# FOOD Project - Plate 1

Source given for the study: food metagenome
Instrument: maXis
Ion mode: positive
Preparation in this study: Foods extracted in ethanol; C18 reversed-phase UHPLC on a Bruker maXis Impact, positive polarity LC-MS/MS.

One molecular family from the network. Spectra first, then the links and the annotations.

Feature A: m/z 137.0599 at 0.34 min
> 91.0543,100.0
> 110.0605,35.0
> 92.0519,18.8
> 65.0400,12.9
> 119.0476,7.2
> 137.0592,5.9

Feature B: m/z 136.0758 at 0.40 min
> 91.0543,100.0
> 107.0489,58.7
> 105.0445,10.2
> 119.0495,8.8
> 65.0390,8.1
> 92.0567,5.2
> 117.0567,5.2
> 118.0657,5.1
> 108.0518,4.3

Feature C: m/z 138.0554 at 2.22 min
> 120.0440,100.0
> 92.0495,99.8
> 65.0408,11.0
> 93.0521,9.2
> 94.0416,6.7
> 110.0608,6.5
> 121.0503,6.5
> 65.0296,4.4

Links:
A to C: +0.9955, +N -CH
B to A: +0.9841, +O -HN

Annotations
C: Fragment formulas: 120.0440 C7H6NO+, 110.0608 C6H8NO+, 92.0495 C6H6N+. Putatively 2-Aminobenzoic acid (C7H7NO2, [M+H]+): c1cccc(N)c1C(=O)O The isomer 2-Pyridylacetic acid (O=C(O)Cc1ccccn1) fits about as well.
A: Ion C8H9O2+, likely [M+H]+ of C8H8O2; structure open.
B: Assigned ions: 119.0495 C8H7O+, 107.0489 C7H7O+, 91.0543 C7H7+. Ion formula C8H10NO+; adduct and structure open. Possibly formed in the source. Estimated probability 1.00.
